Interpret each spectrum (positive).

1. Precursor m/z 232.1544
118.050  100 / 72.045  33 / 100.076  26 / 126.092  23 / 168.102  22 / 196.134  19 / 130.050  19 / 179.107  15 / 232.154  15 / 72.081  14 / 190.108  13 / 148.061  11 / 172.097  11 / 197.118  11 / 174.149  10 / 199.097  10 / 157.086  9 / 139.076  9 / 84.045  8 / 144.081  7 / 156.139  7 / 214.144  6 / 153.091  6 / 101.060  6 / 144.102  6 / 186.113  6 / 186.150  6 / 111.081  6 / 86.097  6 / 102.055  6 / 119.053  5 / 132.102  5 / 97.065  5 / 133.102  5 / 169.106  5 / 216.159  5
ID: The ion is C11H22NO4+. Retention time: 121 s.
Peak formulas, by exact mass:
  232.154 = C11H22NO4+ (precursor)
  214.144 = C11H20NO3+ (H2O lost)
  197.118 = C11H17O3+ (H2O + NH3 lost)
  196.134 = C11H18NO2+ (2 H2O lost)
  190.108 = C8H16NO4+ (C3H6 lost)
  186.150 = C10H20NO2+ (CH2O2 lost)
  186.113 = C9H16NO3+ (C2H6O lost)
  179.107 = C11H15O2+ (2 H2O + NH3 lost)
  174.149 = C9H20NO2+ (C2H2O2 lost)
  172.097 = C8H14NO3+ (C3H8O lost)
  168.102 = C9H14NO2+ (C2H8O2 lost)
  157.086 = C8H13O3+ (C3H9NO lost)
  156.139 = C9H18NO+ (C2H4O3 lost)
  153.091 = C9H13O2+ (C2H9NO2 lost)
  148.061 = C5H10NO4+ (C6H12 lost)
  144.102 = C7H14NO2+ (C4H8O2 lost)
  144.081 = C10H10N+ (CH12O4 lost)
  139.076 = C8H11O2+ (C3H11NO2 lost)
  133.102 = C10H13+ (CH9NO4 lost)
  132.102 = C6H14NO2+
  130.050 = C5H8NO3+
  126.092 = C7H12NO+
  118.050 = C4H8NO3+
  111.081 = C7H11O+
  102.055 = C4H8NO2+
  101.060 = C5H9O2+
  100.076 = C5H10NO+
  97.065 = C6H9O+
  86.097 = C5H12N+
  84.045 = C4H6NO+
  72.081 = C4H10N+
  72.045 = C3H6NO+

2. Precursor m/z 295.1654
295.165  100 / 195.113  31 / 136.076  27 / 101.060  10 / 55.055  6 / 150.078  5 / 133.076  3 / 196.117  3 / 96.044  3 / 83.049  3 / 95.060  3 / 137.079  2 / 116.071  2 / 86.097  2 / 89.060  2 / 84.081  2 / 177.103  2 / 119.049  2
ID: The ion is C15H23N2O4+. Retention time: 122 s.
Peak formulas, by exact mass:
  295.165 = C15H23N2O4+ (precursor)
  195.113 = C10H15N2O2+
  177.103 = C10H13N2O+
  136.076 = C8H10NO+
  133.076 = C8H9N2+
  119.049 = C8H7O+
  116.071 = C5H10NO2+
  101.060 = C5H9O2+
  96.044 = C5H6NO+
  95.060 = C5H7N2+
  86.097 = C5H12N+
  84.081 = C5H10N+
  83.049 = C5H7O+
  55.055 = C4H7+

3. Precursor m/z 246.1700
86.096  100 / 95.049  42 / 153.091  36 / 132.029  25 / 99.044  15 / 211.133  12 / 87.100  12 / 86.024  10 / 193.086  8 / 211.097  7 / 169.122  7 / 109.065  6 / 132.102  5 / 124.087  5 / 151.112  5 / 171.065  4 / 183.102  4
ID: The ion is C12H24NO4+. Retention time: 122 s.
Peak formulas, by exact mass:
  211.133 = C12H19O3+ (H2O + NH3 lost)
  183.102 = C10H15O3+ (C2H9NO lost)
  169.122 = C10H17O2+ (C2H7NO2 lost)
  153.091 = C9H13O2+ (C3H11NO2 lost)
  151.112 = C10H15O+ (C2H9NO3 lost)
  109.065 = C7H9O+
  99.044 = C5H7O2+
  95.049 = C6H7O+

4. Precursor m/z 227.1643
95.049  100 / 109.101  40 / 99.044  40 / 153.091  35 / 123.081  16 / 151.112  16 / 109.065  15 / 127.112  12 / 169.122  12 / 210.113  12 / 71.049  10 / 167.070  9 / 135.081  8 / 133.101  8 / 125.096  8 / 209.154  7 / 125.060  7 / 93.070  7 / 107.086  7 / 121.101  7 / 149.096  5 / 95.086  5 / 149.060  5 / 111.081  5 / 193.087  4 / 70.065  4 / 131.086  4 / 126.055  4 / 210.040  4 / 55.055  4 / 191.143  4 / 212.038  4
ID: The ion is C13H23O3+. Retention time: 123 s.
Peak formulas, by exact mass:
  209.154 = C13H21O2+ (H2O lost)
  191.143 = C13H19O+ (2 H2O lost)
  169.122 = C10H17O2+ (C3H6O lost)
  153.091 = C9H13O2+ (C4H10O lost)
  151.112 = C10H15O+ (C3H8O2 lost)
  149.096 = C10H13O+ (C3H10O2 lost)
  133.101 = C10H13+ (C3H10O3 lost)
  131.086 = C10H11+ (C3H12O3 lost)
  127.112 = C8H15O+
  125.096 = C8H13O+
  125.060 = C7H9O2+
  123.081 = C8H11O+
  121.101 = C9H13+
  111.081 = C7H11O+
  109.101 = C8H13+
  109.065 = C7H9O+
  107.086 = C8H11+
  99.044 = C5H7O2+
  95.086 = C7H11+
  95.049 = C6H7O+
  93.070 = C7H9+
  71.049 = C4H7O+
  55.055 = C4H7+

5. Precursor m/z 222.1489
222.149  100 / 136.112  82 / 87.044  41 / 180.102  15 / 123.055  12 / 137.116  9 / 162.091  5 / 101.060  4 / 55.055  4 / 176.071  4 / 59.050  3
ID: The ion is C13H20NO2+. Retention time: 124 s.
Peak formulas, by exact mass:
  222.149 = C13H20NO2+ (precursor)
  180.102 = C10H14NO2+ (C3H6 lost)
  162.091 = C10H12NO+ (C3H8O lost)
  136.112 = C9H14N+ (C4H6O2 lost)
  101.060 = C5H9O2+
  87.044 = C4H7O2+
  59.050 = C3H7O+
  55.055 = C4H7+

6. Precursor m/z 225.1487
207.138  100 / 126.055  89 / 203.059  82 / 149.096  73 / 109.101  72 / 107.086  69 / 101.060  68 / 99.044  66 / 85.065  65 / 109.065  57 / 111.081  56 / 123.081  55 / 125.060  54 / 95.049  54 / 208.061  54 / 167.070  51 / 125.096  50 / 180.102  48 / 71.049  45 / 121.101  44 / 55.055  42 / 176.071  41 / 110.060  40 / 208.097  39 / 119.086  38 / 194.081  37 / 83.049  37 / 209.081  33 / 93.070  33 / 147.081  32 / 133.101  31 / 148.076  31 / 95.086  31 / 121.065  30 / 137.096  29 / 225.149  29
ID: Ion C13H21O3+, likely [M+H]+ of C13H20O3; structure open. Retention time: 125 s.
Peak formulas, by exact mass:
  225.149 = C13H21O3+ (precursor)
  207.138 = C13H19O2+ (H2O lost)
  167.070 = C9H11O3+ (C4H10 lost)
  149.096 = C10H13O+ (C3H8O2 lost)
  147.081 = C10H11O+ (C3H10O2 lost)
  137.096 = C9H13O+ (C4H8O2 lost)
  133.101 = C10H13+ (C3H8O3 lost)
  125.096 = C8H13O+
  125.060 = C7H9O2+
  123.081 = C8H11O+
  121.101 = C9H13+
  121.065 = C8H9O+
  119.086 = C9H11+
  111.081 = C7H11O+
  109.101 = C8H13+
  109.065 = C7H9O+
  107.086 = C8H11+
  101.060 = C5H9O2+
  99.044 = C5H7O2+
  95.086 = C7H11+
  95.049 = C6H7O+
  93.070 = C7H9+
  85.065 = C5H9O+
  83.049 = C5H7O+
  71.049 = C4H7O+
  55.055 = C4H7+

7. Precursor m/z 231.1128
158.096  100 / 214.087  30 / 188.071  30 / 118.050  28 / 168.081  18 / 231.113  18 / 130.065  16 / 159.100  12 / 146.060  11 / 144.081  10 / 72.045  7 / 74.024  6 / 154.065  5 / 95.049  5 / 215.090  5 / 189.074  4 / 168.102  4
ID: Tentative: Tetrahydroharman-3-carboxylic acid (C13H14N2O2, [M+H]+), CC1NC(C(=O)O)Cc2c1[nH]c1ccccc21, or a close isomer. Retention time: 125 s.
Peak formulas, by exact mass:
  231.113 = C13H15N2O2+ (precursor)
  214.087 = C13H12NO2+ (NH3 lost)
  188.071 = C11H10NO2+ (C2H5N lost)
  168.081 = C12H10N+ (CH5NO2 lost)
  158.096 = C11H12N+ (C2H3NO2 lost)
  154.065 = C11H8N+ (C2H7NO2 lost)
  146.060 = C9H8NO+ (C4H7NO lost)
  144.081 = C10H10N+ (C3H5NO2 lost)
  130.065 = C9H8N+
  74.024 = C2H4NO2+

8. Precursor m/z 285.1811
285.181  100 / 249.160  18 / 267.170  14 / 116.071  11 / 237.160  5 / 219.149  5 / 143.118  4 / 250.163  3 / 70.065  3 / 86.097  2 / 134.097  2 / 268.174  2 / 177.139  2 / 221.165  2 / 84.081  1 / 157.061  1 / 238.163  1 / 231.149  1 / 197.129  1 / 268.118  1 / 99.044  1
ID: Tentative composition C14H25N2O4+. Retention time: 125 s.
Peak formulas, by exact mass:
  285.181 = C14H25N2O4+ (precursor)
  267.170 = C14H23N2O3+ (H2O lost)
  249.160 = C14H21N2O2+ (2 H2O lost)
  237.160 = C13H21N2O2+ (CH4O2 lost)
  231.149 = C14H19N2O+ (3 H2O lost)
  221.165 = C13H21N2O+ (CH2O2 + H2O lost)
  219.149 = C13H19N2O+ (CH6O3 lost)
  197.129 = C10H17N2O2+ (C4H8O2 lost)
  177.139 = C11H17N2+
  157.061 = C6H9N2O3+
  143.118 = C7H15N2O+
  134.097 = C9H12N+
  116.071 = C5H10NO2+
  99.044 = C5H7O2+
  86.097 = C5H12N+
  84.081 = C5H10N+
  70.065 = C4H8N+

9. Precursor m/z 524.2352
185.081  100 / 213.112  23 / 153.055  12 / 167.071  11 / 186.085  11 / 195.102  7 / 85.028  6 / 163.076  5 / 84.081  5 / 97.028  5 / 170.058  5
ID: Ion C22H38NO13+, likely [M+NH4]+ of C22H34O13; structure open. Retention time: 127 s.
Peak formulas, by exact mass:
  213.112 = C11H17O4+
  195.102 = C11H15O3+
  185.081 = C9H13O4+
  167.071 = C9H11O3+
  163.076 = C10H11O2+
  153.055 = C8H9O3+
  97.028 = C5H5O2+
  85.028 = C4H5O2+

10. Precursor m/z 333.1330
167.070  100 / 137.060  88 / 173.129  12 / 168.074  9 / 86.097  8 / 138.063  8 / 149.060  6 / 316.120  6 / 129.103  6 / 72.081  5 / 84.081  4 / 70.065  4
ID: The ion is C18H21O6+. Retention time: 128 s.
Peak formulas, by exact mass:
  167.070 = C9H11O3+
  149.060 = C9H9O2+
  137.060 = C8H9O2+

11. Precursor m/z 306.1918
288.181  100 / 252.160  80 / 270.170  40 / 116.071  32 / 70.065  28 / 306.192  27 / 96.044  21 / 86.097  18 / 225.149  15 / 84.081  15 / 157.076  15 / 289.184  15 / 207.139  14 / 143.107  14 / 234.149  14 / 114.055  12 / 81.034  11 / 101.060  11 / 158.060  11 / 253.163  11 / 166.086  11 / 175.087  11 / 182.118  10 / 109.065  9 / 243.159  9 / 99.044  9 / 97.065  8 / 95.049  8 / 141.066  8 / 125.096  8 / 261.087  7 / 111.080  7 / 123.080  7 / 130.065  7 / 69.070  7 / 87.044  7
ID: Ion C14H28NO6+, likely [M+H]+ of C14H27NO6; structure open. Retention time: 129 s.
Peak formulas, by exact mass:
  306.192 = C14H28NO6+ (precursor)
  288.181 = C14H26NO5+ (H2O lost)
  270.170 = C14H24NO4+ (2 H2O lost)
  252.160 = C14H22NO3+ (3 H2O lost)
  243.159 = C13H23O4+ (CH5NO2 lost)
  234.149 = C14H20NO2+ (H8O4 lost)
  225.149 = C13H21O3+ (CH7NO3 lost)
  207.139 = C13H19O2+ (CH9NO4 lost)
  166.086 = C9H12NO2+
  158.060 = C10H8NO+
  143.107 = C8H15O2+
  130.065 = C9H8N+
  125.096 = C8H13O+
  123.080 = C8H11O+
  116.071 = C5H10NO2+
  114.055 = C5H8NO2+
  111.080 = C7H11O+
  109.065 = C7H9O+
  101.060 = C5H9O2+
  99.044 = C5H7O2+
  97.065 = C6H9O+
  96.044 = C5H6NO+
  95.049 = C6H7O+
  87.044 = C4H7O2+
  86.097 = C5H12N+
  84.081 = C5H10N+
  81.034 = C5H5O+
  70.065 = C4H8N+
  69.070 = C5H9+

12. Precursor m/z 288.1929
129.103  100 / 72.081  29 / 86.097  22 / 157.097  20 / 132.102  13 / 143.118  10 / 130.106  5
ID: Ion C13H26N3O4+, likely [M+H]+ of C13H25N3O4; structure open. Retention time: 130 s.
Chance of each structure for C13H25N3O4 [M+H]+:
  Gly-Val-Leu, CC(C)CC(NC(=O)C(NC(=O)CN)C(C)C)C(=O)O, p=0.32
  Gly-Val-Ile, CCC(C)C(NC(=O)C(NC(=O)CN)C(C)C)C(=O)O, p=0.07
  something else, p=0.61
Peak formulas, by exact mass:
  157.097 = C7H13N2O2+
  143.118 = C7H15N2O+
  132.102 = C6H14NO2+
  129.103 = C6H13N2O+
  86.097 = C5H12N+
  72.081 = C4H10N+

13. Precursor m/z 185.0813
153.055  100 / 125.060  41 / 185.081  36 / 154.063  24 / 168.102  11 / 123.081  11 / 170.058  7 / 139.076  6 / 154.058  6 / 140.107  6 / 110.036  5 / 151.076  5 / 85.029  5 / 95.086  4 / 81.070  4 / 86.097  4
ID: The ion is C9H13O4+. Retention time: 130 s.
Peak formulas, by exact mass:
  185.081 = C9H13O4+ (precursor)
  154.063 = C8H10O3+•
  153.055 = C8H9O3+ (CH4O lost)
  139.076 = C8H11O2+ (CH2O2 lost)
  125.060 = C7H9O2+ (C2H4O2 lost)
  123.081 = C8H11O+ (CH2O3 lost)
  95.086 = C7H11+ (C2H2O4 lost)
  85.029 = C4H5O2+
  81.070 = C6H9+

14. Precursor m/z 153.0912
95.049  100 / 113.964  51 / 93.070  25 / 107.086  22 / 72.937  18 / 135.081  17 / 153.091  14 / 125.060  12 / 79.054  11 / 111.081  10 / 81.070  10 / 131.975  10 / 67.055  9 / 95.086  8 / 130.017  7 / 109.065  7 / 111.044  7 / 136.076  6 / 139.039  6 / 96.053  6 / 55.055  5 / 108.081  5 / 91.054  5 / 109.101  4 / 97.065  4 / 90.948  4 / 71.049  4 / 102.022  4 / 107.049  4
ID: The ion is C9H13O2+. Retention time: 130 s.
Peak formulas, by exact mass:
  153.091 = C9H13O2+ (precursor)
  135.081 = C9H11O+ (H2O lost)
  125.060 = C7H9O2+ (C2H4 lost)
  111.081 = C7H11O+ (C2H2O lost)
  111.044 = C6H7O2+ (C3H6 lost)
  109.101 = C8H13+ (CO2 lost)
  109.065 = C7H9O+ (C2H4O lost)
  107.086 = C8H11+ (CH2O2 lost)
  107.049 = C7H7O+ (C2H6O lost)
  97.065 = C6H9O+ (C3H4O lost)
  95.086 = C7H11+ (C2H2O2 lost)
  95.049 = C6H7O+ (C3H6O lost)
  93.070 = C7H9+ (C2H4O2 lost)
  91.054 = C7H7+ (C2H6O2 lost)
  81.070 = C6H9+ (C3H4O2 lost)
  79.054 = C6H7+ (C3H6O2 lost)
  71.049 = C4H7O+ (C5H6O lost)
  67.055 = C5H7+ (C4H6O2 lost)
  55.055 = C4H7+ (C5H6O2 lost)

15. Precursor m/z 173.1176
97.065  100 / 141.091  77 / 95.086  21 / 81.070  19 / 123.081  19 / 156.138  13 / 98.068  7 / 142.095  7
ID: Ion C9H17O3+, likely [M+H]+ of C9H16O3; structure open. Retention time: 131 s.
Chance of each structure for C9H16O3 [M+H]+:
  methyl 3-(oxan-3-yl)propanoate, COC(=O)CCC1CCCOC1, p=0.11
  something else, p=0.89
Peak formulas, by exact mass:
  141.091 = C8H13O2+ (CH4O lost)
  123.081 = C8H11O+ (CH6O2 lost)
  97.065 = C6H9O+ (C3H8O2 lost)
  95.086 = C7H11+ (C2H6O3 lost)
  81.070 = C6H9+ (C3H8O3 lost)

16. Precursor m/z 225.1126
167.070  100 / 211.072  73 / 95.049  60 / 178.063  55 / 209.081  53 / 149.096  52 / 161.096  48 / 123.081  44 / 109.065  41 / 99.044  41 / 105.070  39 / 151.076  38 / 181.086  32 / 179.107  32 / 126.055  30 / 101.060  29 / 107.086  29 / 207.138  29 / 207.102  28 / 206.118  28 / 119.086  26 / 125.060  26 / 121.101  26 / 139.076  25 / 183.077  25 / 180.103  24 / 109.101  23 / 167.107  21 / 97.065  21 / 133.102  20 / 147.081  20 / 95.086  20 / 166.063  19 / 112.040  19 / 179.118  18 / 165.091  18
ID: The ion is C12H17O4+. Retention time: 131 s.
Peak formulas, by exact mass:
  209.081 = C11H13O4+ (CH4 lost)
  207.102 = C12H15O3+ (H2O lost)
  181.086 = C10H13O3+ (C2H4O lost)
  179.107 = C11H15O2+ (CH2O2 lost)
  178.063 = C10H10O3+•
  167.107 = C10H15O2+ (C2H2O2 lost)
  167.070 = C9H11O3+ (C3H6O lost)
  166.063 = C9H10O3+•
  165.091 = C10H13O2+ (C2H4O2 lost)
  161.096 = C11H13O+ (CH2O2 + H2O lost)
  151.076 = C9H11O2+ (C3H6O2 lost)
  149.096 = C10H13O+ (C2H4O3 lost)
  147.081 = C10H11O+ (C2H6O3 lost)
  139.076 = C8H11O2+ (C4H6O2 lost)
  133.102 = C10H13+ (C2H4O4 lost)
  125.060 = C7H9O2+
  123.081 = C8H11O+
  121.101 = C9H13+
  119.086 = C9H11+
  109.101 = C8H13+
  109.065 = C7H9O+
  107.086 = C8H11+
  105.070 = C8H9+
  101.060 = C5H9O2+
  99.044 = C5H7O2+
  97.065 = C6H9O+
  95.086 = C7H11+
  95.049 = C6H7O+

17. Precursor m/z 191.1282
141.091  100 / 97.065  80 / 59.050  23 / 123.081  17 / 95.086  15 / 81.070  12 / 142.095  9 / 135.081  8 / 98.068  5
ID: Ion C9H19O4+, likely [M+H]+ of C9H18O4; structure open. Retention time: 132 s.
Chance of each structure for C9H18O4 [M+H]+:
  2-(methoxymethyl)-4,6-dimethyloxane-3,5-diol, COCC1OC(C)C(O)C(C)C1O, p=0.04
  methyl (6S)-6,8-dihydroxyoctanoate, COC(=O)CCCCC(O)CCO, p=0.04
  2-(methoxymethyl)-5,6-dimethyloxane-3,4-diol, COCC1OC(C)C(C)C(O)C1O, p=0.04
  something else, p=0.88
Peak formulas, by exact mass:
  141.091 = C8H13O2+ (CH6O2 lost)
  123.081 = C8H11O+ (CH8O3 lost)
  97.065 = C6H9O+ (C3H10O3 lost)
  95.086 = C7H11+ (C2H8O4 lost)
  81.070 = C6H9+
  59.050 = C3H7O+

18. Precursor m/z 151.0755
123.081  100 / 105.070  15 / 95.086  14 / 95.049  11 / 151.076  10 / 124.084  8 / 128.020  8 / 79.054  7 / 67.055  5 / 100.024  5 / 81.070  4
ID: The ion is C9H11O2+. Retention time: 132 s.
Peak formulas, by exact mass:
  151.076 = C9H11O2+ (precursor)
  123.081 = C8H11O+ (CO lost)
  105.070 = C8H9+ (CH2O2 lost)
  95.086 = C7H11+ (C2O2 lost)
  95.049 = C6H7O+ (C3H4O lost)
  81.070 = C6H9+ (C3H2O2 lost)
  79.054 = C6H7+ (C3H4O2 lost)
  67.055 = C5H7+ (C4H4O2 lost)

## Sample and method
Organism or sample type: Homo sapiens
MS platform: Q Exactive
Study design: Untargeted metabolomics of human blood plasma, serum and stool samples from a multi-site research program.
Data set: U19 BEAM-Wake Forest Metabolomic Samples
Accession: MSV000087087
